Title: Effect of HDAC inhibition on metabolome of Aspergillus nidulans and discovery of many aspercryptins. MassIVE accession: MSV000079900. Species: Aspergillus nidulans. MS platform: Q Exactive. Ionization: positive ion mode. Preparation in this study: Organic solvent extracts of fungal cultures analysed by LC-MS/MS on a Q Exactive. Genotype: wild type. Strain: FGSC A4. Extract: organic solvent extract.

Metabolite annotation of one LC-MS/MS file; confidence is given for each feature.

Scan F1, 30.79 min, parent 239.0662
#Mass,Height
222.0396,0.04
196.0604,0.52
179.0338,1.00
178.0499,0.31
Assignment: Best ion formula, uncertain: C10H11N2O5+.
Annotated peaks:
178.0499 = C9H8NO3+ (loss of CH3NO2)
179.0338 = C9H7O4+ (loss of CH4N2O)
196.0604 = C9H10NO4+ (loss of HNCO)
222.0396 = C10H8NO5+ (loss of NH3)

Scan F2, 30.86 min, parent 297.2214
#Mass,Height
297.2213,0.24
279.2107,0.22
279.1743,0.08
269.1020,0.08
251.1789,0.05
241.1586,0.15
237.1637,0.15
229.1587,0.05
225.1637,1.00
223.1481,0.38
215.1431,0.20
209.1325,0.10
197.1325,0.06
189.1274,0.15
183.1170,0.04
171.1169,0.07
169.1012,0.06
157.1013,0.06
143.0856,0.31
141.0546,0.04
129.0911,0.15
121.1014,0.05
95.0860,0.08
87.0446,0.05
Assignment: Best ion formula, uncertain: C21H29O+.
Annotated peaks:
95.0860 = C7H11+
121.1014 = C9H13+ (loss of C12H16O)
143.0856 = C11H11+ (loss of C10H18O)
157.1013 = C12H13+ (loss of C9H16O)
169.1012 = C13H13+ (loss of C8H16O)
171.1169 = C13H15+ (loss of C8H14O)
183.1170 = C14H15+ (loss of C7H14O)
189.1274 = C13H17O+ (loss of C8H12)
197.1325 = C15H17+ (loss of C6H12O)
209.1325 = C16H17+ (loss of C5H12O)
215.1431 = C15H19O+ (loss of C6H10)
223.1481 = C17H19+ (loss of C4H10O)
225.1637 = C17H21+ (loss of C4H8O)
229.1587 = C16H21O+ (loss of C5H8)
237.1637 = C18H21+ (loss of C3H8O)
241.1586 = C17H21O+ (loss of C4H8)
251.1789 = C19H23+ (loss of C2H6O)
279.2107 = C21H27+ (loss of H2O)
297.2213 = C21H29O+ precursor

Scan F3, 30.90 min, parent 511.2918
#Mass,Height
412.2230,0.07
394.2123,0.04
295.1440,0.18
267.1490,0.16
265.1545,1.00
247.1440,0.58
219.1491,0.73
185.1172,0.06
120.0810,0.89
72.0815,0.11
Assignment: C28H39N4O5+; most likely C28H38N4O5 as [M+H]+. No structure assigned. Likely class: Polypeptides.
Possible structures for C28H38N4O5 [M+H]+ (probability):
0.20 CC(C)C(N)C(=O)NC(Cc1ccccc1)C(=O)NC(Cc1ccccc1)C(=O)NC(C(=O)O)C(C)C (in silico)
0.05 Bilaid A, CC(C)C(NC(=O)C(N)Cc1ccccc1)C(=O)NC(C(=O)NC(Cc1ccccc1)C(=O)O)C(C)C
0.75 other
Annotated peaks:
72.0815 = C4H10N+
120.0810 = C8H10N+
185.1172 = C10H17O3+
219.1491 = C13H19N2O+
247.1440 = C14H19N2O2+
265.1545 = C14H21N2O3+
267.1490 = C17H19N2O+
295.1440 = C18H19N2O2+
394.2123 = C23H28N3O3+ (loss of C5H11NO2)
412.2230 = C23H30N3O4+ (loss of C5H9NO)

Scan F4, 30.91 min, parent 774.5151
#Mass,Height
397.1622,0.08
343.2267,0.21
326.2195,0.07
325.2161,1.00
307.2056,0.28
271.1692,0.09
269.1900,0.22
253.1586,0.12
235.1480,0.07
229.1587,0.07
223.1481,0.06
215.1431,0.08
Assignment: Unknown.

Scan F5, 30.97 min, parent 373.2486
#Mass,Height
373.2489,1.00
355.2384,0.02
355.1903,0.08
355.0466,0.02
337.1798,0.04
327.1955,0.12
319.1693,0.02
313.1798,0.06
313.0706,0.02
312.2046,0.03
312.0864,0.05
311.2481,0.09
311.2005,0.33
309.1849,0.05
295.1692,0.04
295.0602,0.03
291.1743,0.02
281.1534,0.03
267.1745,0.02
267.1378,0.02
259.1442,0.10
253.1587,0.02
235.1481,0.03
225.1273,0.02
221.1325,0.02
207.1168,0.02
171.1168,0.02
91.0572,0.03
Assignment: Best ion formula, uncertain: C22H33N2O3+.
Annotated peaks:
171.1168 = C13H15+
225.1273 = C16H17O+ (loss of C6H16N2O2)
253.1587 = C18H21O+ (loss of C4H12N2O2)
259.1442 = C15H19N2O2+ (loss of C7H14O)
267.1745 = C19H23O+ (loss of C3H10N2O2)
281.1534 = C19H21O2+ (loss of C3H12N2O)
291.1743 = C21H23O+ (loss of CH10N2O2)
295.1692 = C20H23O2+ (loss of C2H10N2O)
309.1849 = C21H25O2+ (loss of CH8N2O)
311.2005 = C21H27O2+ (loss of CH6N2O)
311.2481 = C21H31N2+ (loss of CH2O3)
313.1798 = C20H25O3+ (loss of C2H8N2)
327.1955 = C21H27O3+ (loss of CH6N2)
355.2384 = C22H31N2O2+ (loss of H2O)
373.2489 = C22H33N2O3+ precursor
